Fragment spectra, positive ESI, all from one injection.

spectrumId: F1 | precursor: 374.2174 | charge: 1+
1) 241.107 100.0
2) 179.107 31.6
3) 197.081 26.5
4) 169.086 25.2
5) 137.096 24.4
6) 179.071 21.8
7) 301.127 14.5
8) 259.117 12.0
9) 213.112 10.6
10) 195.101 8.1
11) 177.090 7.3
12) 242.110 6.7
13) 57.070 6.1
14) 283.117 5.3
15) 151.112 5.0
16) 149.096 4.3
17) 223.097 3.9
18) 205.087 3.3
Likely formula C18H28O7 ([M+NH4]+, ion C18H32NO7+). Observed at 3.8 min.
Peak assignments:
57.070: C4H9+
137.096: C9H13O+
149.096: C10H13O+
151.112: C10H15O+
169.086: C9H13O3+
177.090: C11H13O2+
179.071: C10H11O3+
179.107: C11H15O2+
195.101: C11H15O3+
197.081: C10H13O4+
213.112: C11H17O4+
241.107: C12H17O5+
259.117: C12H19O6+
301.127: C14H21O7+

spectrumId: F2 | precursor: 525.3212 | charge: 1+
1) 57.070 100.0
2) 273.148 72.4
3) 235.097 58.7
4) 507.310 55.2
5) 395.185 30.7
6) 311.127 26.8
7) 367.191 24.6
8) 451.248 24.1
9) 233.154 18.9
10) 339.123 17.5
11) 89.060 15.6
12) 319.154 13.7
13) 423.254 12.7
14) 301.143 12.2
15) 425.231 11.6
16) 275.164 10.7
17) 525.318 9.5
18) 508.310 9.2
Ion formula probably C32H45O6+. Observed at 5.1 min.
Peak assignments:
57.070: C4H9+
233.154: C15H21O2+
235.097: C13H15O4+
273.148: C17H21O3+
275.164: C17H23O3+
301.143: C18H21O4+
311.127: C19H19O4+
319.154: C18H23O5+
339.123: C20H19O5+
367.191: C23H27O4+
395.185: C24H27O5+
423.254: C27H35O4+
425.231: C26H33O5+
451.248: C28H35O5+
507.310: C32H43O5+
525.318: precursor

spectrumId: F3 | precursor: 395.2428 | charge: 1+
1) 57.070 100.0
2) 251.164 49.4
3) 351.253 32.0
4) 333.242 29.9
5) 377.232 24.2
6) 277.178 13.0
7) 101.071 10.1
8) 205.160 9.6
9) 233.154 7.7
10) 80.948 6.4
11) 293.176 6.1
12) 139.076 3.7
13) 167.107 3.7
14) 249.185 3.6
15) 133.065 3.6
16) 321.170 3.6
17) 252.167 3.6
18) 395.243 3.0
Ion formula probably C22H35O6+. Observed at 4.1 min.
Peak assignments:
57.070: C4H9+
205.160: C14H21O+
233.154: C15H21O2+
251.164: C15H23O3+
293.176: C17H25O4+
333.242: C21H33O3+
351.253: C21H35O4+
377.232: C22H33O5+
395.243: precursor

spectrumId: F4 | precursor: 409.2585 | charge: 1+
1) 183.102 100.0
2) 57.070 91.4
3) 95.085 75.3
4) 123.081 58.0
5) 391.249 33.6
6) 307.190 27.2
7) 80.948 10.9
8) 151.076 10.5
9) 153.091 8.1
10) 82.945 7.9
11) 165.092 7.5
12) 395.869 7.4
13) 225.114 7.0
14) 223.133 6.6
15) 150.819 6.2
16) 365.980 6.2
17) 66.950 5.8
Ion formula probably C23H37O6+. Observed at 5.0 min.
Peak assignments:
57.070: C4H9+
95.085: C7H11+
123.081: C8H11O+
151.076: C9H11O2+
153.091: C9H13O2+
165.092: C10H13O2+
183.102: C10H15O3+
223.133: C13H19O3+
307.190: C18H27O4+
391.249: C23H35O5+

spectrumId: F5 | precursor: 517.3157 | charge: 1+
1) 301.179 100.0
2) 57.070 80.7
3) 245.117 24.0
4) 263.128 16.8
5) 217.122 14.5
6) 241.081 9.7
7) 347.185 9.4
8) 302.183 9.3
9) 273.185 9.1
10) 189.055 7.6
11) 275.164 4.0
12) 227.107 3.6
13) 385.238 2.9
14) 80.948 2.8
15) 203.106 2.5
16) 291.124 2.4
Ion formula C30H45O7+; adduct and structure open. Another ion of the same compound would help confirm this. Observed at 5.1 min.
Peak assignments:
57.070: C4H9+
189.055: C11H9O3+
217.122: C14H17O2+
245.117: C15H17O3+
263.128: C15H19O4+
273.185: C18H25O2+
301.179: C19H25O3+
347.185: C20H27O5+

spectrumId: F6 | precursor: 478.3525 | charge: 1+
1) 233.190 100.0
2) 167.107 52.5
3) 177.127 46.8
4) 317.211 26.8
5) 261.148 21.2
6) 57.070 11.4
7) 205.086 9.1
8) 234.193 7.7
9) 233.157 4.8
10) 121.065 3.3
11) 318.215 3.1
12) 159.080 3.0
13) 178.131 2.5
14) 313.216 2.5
Likely formula C28H44O5 ([M+NH4]+, ion C28H48NO5+). Observed at 4.7 min.
Peak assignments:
57.070: C4H9+
167.107: C10H15O2+
177.127: C12H17O+
205.086: C12H13O3+
233.190: C16H25O+
261.148: C16H21O3+
317.211: C20H29O3+

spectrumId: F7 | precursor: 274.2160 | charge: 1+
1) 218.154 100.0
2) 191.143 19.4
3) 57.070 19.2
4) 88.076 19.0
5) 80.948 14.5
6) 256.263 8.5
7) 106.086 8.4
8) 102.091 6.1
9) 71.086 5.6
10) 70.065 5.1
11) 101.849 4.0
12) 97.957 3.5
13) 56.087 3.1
Ion formula C18H28NO+; adduct and structure open. Observed at 4.6 min.
Peak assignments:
57.070: C4H9+
70.065: C4H8N+
71.086: C5H11+
88.076: C4H10NO+
102.091: C5H12NO+
191.143: C13H19O+
218.154: C14H20NO+

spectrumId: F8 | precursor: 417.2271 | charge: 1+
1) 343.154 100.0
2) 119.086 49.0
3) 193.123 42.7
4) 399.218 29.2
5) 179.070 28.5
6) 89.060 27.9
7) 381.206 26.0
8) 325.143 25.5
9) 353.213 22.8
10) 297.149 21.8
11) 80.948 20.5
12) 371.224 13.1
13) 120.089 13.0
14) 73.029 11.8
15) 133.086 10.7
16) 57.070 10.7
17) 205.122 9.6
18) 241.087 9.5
Ion formula C24H33O6+; adduct and structure open. Observed at 3.8 min.
Peak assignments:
57.070: C4H9+
73.029: C3H5O2+
119.086: C9H11+
179.070: C10H11O3+
193.123: C12H17O2+
205.122: C13H17O2+
241.087: C15H13O3+
297.149: C19H21O3+
343.154: C20H23O5+
353.213: C23H29O3+
371.224: C23H31O4+
381.206: C24H29O4+
399.218: C24H31O5+

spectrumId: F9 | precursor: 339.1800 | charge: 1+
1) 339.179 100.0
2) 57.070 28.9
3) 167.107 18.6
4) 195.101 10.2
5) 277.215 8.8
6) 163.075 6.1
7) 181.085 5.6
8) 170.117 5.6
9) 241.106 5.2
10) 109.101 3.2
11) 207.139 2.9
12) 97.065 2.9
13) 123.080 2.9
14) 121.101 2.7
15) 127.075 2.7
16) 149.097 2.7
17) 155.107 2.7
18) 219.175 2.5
Ion formula C18H27O6+; adduct and structure open. Observed at 4.2 min.
Peak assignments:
57.070: C4H9+
97.065: C6H9O+
109.101: C8H13+
121.101: C9H13+
123.080: C8H11O+
127.075: C7H11O2+
155.107: C9H15O2+
163.075: C10H11O2+
167.107: C10H15O2+
181.085: C10H13O3+
195.101: C11H15O3+
207.139: C13H19O2+
219.175: C15H23O+
241.106: C12H17O5+
339.179: precursor

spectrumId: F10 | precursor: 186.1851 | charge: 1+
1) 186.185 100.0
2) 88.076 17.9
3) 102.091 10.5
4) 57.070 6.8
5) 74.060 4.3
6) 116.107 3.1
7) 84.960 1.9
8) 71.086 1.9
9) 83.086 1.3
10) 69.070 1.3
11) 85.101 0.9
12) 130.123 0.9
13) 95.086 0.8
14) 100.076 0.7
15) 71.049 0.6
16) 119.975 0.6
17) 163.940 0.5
Ion formula C11H24NO+; adduct and structure open. Class: Fatty Acyls. Observed at 3.9 min.
Peak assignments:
57.070: C4H9+
69.070: C5H9+
71.086: C5H11+
74.060: C3H8NO+
83.086: C6H11+
85.101: C6H13+
88.076: C4H10NO+
95.086: C7H11+
102.091: C5H12NO+
116.107: C6H14NO+
130.123: C7H16NO+
186.185: precursor

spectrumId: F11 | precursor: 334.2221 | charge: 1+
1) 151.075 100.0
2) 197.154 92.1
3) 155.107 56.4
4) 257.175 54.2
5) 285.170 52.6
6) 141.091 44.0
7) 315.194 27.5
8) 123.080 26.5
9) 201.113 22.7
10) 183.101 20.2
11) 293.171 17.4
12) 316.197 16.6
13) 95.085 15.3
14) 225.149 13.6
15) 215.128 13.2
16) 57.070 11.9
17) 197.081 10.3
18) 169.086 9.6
Likely formula C16H28O6 ([M+NH4]+, ion C16H32NO6+). Observed at 4.2 min.
Peak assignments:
57.070: C4H9+
95.085: C7H11+
123.080: C8H11O+
141.091: C8H13O2+
151.075: C9H11O2+
155.107: C9H15O2+
169.086: C9H13O3+
183.101: C10H15O3+
197.154: C12H21O2+
201.113: C10H17O4+
215.128: C11H19O4+
225.149: C13H21O3+
257.175: C14H25O4+
285.170: C15H25O5+

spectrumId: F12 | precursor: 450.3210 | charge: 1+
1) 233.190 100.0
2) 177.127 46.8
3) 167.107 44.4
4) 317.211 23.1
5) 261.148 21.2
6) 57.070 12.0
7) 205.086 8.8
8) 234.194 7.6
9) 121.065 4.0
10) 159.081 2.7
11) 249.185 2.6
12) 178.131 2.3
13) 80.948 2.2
Ion formula C26H44NO5+; adduct and structure open. Observed at 4.8 min.
Peak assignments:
57.070: C4H9+
167.107: C10H15O2+
177.127: C12H17O+
205.086: C12H13O3+
233.190: C16H25O+
261.148: C16H21O3+
317.211: C20H29O3+

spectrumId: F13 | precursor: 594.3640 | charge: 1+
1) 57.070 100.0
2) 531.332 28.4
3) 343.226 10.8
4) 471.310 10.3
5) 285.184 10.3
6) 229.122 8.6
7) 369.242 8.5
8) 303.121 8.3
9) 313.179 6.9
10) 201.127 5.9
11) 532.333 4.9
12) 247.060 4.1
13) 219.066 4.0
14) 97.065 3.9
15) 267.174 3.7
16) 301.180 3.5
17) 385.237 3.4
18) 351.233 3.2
Likely formula C32H48O9 ([M+NH4]+, ion C32H52NO9+). Observed at 5.1 min.
Peak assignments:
57.070: C4H9+
201.127: C14H17O+
219.066: C12H11O4+
229.122: C15H17O2+
247.060: C13H11O5+
285.184: C19H25O2+
313.179: C20H25O3+
343.226: C22H31O3+
369.242: C24H33O3+
471.310: C29H43O5+
531.332: C31H47O7+

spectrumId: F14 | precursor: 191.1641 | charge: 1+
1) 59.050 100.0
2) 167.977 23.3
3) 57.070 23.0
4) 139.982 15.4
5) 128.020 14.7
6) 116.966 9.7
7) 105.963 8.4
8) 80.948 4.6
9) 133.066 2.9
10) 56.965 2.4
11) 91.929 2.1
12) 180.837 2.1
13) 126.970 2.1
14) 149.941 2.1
Likely formula C10H22O3 ([M+H]+, ion C10H23O3+). Class: Organooxygen compounds. Observed at 2.9 min.
Peak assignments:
57.070: C4H9+
59.050: C3H7O+
Chance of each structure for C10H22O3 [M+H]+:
0.21 1-(1-butoxypropan-2-yloxy)propan-2-ol, CCCCOCC(C)OCC(C)O
0.05 3-(3-butoxypropoxy)propan-1-ol, CCCCOCCCOCCCO (in silico)
0.04 2-(2-butoxypropoxy)propan-1-ol, CCCCOC(C)COC(C)CO
0.70 other

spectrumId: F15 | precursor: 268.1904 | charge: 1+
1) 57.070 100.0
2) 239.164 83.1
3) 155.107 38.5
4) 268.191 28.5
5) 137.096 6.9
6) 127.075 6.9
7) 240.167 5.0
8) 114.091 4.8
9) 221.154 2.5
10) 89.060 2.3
Ion formula C15H26NO3+; adduct and structure open. Observed at 2.6 min.
Peak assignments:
57.070: C4H9+
114.091: C6H12NO+
127.075: C7H11O2+
137.096: C9H13O+
155.107: C9H15O2+
239.164: C14H23O3+
268.191: precursor

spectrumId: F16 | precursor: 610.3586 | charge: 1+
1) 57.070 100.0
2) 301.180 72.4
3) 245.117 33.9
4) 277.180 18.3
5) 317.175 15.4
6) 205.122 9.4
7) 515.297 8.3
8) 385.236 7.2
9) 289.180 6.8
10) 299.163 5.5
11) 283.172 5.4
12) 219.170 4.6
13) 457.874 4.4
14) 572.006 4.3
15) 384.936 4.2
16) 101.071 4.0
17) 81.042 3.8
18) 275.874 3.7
Likely formula C32H48O10 ([M+NH4]+, ion C32H52NO10+). Observed at 4.7 min.
Peak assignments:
57.070: C4H9+
205.122: C13H17O2+
245.117: C15H17O3+
277.180: C17H25O3+
289.180: C18H25O3+
299.163: C19H23O3+
301.180: C19H25O3+
317.175: C19H25O4+
385.236: C24H33O4+

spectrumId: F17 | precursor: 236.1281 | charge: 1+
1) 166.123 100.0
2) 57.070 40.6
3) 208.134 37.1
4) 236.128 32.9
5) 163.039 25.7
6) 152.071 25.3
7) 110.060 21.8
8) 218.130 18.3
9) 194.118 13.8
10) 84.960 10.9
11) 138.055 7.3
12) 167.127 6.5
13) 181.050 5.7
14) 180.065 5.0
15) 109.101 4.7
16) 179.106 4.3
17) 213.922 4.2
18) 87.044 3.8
Likely formula C13H17NO3 ([M+H]+, ion C13H18NO3+). Class: Benzene and substituted derivatives. Observed at 3.3 min.
Peak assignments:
57.070: C4H9+
109.101: C8H13+
110.060: C6H8NO+
138.055: C7H8NO2+
152.071: C8H10NO2+
163.039: C9H7O3+
166.123: C10H16NO+
179.106: C11H15O2+
180.065: C9H10NO3+
194.118: C11H16NO2+
208.134: C12H18NO2+
236.128: precursor
Chance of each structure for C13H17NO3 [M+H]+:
0.11 N-(3-tert-butyl-5-formyl-4-hydroxyphenyl)acetamide, CC(=O)Nc1cc(C=O)c(O)c(C(C)(C)C)c1
0.05 (3-acetamido-5-tert-butylphenyl) formate, CC(=O)Nc1cc(OC=O)cc(C(C)(C)C)c1
0.84 other

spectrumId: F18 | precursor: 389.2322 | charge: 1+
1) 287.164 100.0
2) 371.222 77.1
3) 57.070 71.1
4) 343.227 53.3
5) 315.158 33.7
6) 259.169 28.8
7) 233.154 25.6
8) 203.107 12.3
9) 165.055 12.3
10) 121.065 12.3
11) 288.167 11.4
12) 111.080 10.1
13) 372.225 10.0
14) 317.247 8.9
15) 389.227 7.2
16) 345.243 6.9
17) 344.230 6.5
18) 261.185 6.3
Ion formula C23H33O5+; adduct and structure open. Observed at 4.4 min.
Peak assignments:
57.070: C4H9+
111.080: C7H11O+
121.065: C8H9O+
165.055: C9H9O3+
203.107: C13H15O2+
233.154: C15H21O2+
259.169: C17H23O2+
261.185: C17H25O2+
287.164: C18H23O3+
315.158: C19H23O4+
317.247: C21H33O2+
343.227: C22H31O3+
345.243: C22H33O3+
371.222: C23H31O4+

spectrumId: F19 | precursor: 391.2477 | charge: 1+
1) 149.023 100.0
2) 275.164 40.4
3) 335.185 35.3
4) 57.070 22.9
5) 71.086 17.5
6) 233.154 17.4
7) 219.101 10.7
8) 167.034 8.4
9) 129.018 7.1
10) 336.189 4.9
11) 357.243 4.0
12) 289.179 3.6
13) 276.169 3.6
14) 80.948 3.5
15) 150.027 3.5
Likely formula C23H34O5 ([M+H]+, ion C23H35O5+). Observed at 4.9 min.
Peak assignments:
57.070: C4H9+
71.086: C5H11+
129.018: C5H5O4+
149.023: C8H5O3+
167.034: C8H7O4+
219.101: C13H15O3+
233.154: C15H21O2+
275.164: C17H23O3+
335.185: C19H27O5+

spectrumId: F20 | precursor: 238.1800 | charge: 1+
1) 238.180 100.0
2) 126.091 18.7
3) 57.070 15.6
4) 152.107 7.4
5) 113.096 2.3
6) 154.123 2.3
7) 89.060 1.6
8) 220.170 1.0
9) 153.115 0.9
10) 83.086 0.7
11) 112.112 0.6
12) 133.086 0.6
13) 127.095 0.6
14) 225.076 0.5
Likely formula C14H23NO2 ([M+H]+, ion C14H24NO2+). Observed at 2.8 min.
Peak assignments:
57.070: C4H9+
113.096: C7H13O+
126.091: C7H12NO+
152.107: C9H14NO+
154.123: C9H16NO+
220.170: C14H22NO+
238.180: precursor

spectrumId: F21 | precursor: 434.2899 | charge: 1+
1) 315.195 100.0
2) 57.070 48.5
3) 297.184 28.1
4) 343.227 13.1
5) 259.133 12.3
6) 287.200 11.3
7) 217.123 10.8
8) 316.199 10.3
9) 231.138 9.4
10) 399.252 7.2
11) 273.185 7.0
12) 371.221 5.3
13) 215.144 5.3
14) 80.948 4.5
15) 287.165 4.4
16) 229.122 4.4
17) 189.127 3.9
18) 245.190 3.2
Likely formula C25H36O5 ([M+NH4]+, ion C25H40NO5+). Observed at 5.0 min.
Peak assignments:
57.070: C4H9+
215.144: C15H19O+
217.123: C14H17O2+
229.122: C15H17O2+
231.138: C15H19O2+
259.133: C16H19O3+
273.185: C18H25O2+
287.165: C18H23O3+
287.200: C19H27O2+
315.195: C20H27O3+
343.227: C22H31O3+
371.221: C23H31O4+
399.252: C25H35O4+

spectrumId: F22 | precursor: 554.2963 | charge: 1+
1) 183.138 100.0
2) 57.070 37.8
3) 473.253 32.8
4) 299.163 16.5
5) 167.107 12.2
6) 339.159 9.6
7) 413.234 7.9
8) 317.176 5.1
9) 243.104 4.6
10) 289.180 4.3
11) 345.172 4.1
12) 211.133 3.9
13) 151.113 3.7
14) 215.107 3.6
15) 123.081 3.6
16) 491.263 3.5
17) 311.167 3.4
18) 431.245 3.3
Likely formula C28H40O10 ([M+NH4]+, ion C28H44NO10+). Observed at 3.9 min.
Peak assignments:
57.070: C4H9+
167.107: C10H15O2+
183.138: C11H19O2+
289.180: C18H25O3+
317.176: C19H25O4+
413.234: C25H33O5+
473.253: C27H37O7+

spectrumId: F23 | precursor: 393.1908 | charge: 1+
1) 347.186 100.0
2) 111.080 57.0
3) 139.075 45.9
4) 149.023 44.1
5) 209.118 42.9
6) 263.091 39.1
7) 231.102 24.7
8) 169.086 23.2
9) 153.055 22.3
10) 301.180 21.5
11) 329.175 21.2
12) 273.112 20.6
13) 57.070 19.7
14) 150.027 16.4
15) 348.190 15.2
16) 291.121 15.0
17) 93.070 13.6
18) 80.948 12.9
Likely formula C21H28O7 ([M+H]+, ion C21H29O7+). Observed at 3.7 min.
Peak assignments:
57.070: C4H9+
93.070: C7H9+
111.080: C7H11O+
139.075: C8H11O2+
149.023: C8H5O3+
153.055: C8H9O3+
169.086: C9H13O3+
209.118: C12H17O3+
231.102: C14H15O3+
263.091: C14H15O5+
273.112: C16H17O4+
301.180: C19H25O3+
329.175: C20H25O4+
347.186: C20H27O5+

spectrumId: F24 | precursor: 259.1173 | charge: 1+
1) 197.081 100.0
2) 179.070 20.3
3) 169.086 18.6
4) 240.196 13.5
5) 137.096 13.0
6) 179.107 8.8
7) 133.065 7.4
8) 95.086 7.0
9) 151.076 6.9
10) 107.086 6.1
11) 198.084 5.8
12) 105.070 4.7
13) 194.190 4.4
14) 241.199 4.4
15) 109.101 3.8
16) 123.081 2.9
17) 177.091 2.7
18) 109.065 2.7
Level 4: C12H19O6+. Observed at 3.2 min.
Peak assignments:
95.086: C7H11+
105.070: C8H9+
107.086: C8H11+
133.065: C9H9O+
137.096: C9H13O+
151.076: C9H11O2+
169.086: C9H13O3+
179.070: C10H11O3+
179.107: C11H15O2+
197.081: C10H13O4+

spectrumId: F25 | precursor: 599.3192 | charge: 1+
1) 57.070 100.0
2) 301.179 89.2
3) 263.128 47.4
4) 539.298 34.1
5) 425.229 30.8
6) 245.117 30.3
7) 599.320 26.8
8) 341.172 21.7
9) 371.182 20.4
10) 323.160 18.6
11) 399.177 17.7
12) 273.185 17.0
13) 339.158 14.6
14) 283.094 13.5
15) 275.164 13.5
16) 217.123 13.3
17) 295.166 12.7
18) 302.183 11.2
Likely formula C32H48O9 ([M+Na]+, ion C32H48NaO9+). Observed at 5.1 min.
Peak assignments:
57.070: C4H9+
217.123: C14H17O2+
245.117: C15H17O3+
263.128: C15H19O4+
273.185: C18H25O2+
275.164: C17H23O3+
283.094: C15H16NaO4+
295.166: C18H24NaO2+
341.172: C19H26NaO4+
371.182: C20H28NaO5+
399.177: C21H28NaO6+
425.229: C24H34NaO5+
539.298: C30H44NaO7+
599.320: precursor

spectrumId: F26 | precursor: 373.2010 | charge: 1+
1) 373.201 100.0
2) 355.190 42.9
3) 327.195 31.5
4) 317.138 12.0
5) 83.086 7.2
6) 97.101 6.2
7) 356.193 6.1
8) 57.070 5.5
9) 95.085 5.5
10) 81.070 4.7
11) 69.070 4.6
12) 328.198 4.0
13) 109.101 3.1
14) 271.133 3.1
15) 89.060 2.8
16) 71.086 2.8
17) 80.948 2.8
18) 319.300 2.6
Ion formula C22H29O5+; adduct and structure open. Observed at 4.4 min.
Peak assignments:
57.070: C4H9+
69.070: C5H9+
71.086: C5H11+
81.070: C6H9+
83.086: C6H11+
95.085: C7H11+
97.101: C7H13+
109.101: C8H13+
271.133: C17H19O3+
317.138: C18H21O5+
327.195: C21H27O3+
355.190: C22H27O4+
373.201: precursor

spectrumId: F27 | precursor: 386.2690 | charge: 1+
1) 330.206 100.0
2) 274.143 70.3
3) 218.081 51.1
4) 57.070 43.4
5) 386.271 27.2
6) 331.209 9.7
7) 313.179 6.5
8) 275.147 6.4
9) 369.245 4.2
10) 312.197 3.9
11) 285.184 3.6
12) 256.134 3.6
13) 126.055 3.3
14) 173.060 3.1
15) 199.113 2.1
Likely formula C24H35NO3 ([M+H]+, ion C24H36NO3+). Observed at 4.2 min.
Peak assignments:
57.070: C4H9+
218.081: C12H12NO3+
274.143: C16H20NO3+
313.179: C20H25O3+
330.206: C20H28NO3+
386.271: precursor

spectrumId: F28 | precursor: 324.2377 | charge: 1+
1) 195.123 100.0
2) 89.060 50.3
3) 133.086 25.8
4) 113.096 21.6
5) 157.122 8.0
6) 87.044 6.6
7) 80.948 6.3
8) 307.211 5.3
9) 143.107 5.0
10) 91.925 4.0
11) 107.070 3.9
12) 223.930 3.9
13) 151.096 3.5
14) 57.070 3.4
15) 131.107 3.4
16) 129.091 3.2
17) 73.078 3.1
Likely formula C15H30O6 ([M+NH4]+, ion C15H34NO6+). Class: Organooxygen compounds. Observed at 2.6 min.
Peak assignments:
87.044: C4H7O2+
89.060: C4H9O2+
113.096: C7H13O+
133.086: C6H13O3+
143.107: C8H15O2+
157.122: C9H17O2+
195.123: C8H19O5+
307.211: C15H31O6+

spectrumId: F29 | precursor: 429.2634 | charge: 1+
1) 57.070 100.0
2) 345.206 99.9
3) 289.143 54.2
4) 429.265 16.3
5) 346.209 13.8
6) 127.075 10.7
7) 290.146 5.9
Ion formula C26H37O5+; adduct and structure open. Observed at 4.6 min.
Peak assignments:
57.070: C4H9+
127.075: C7H11O2+
289.143: C17H21O4+
345.206: C21H29O4+
429.265: precursor

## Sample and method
Source given for the study: environmental samples
Instrument: Q Exactive
Preparation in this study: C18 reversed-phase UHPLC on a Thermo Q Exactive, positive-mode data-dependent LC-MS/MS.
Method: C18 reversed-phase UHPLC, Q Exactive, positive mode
Study: EMP 500 Metabolomics
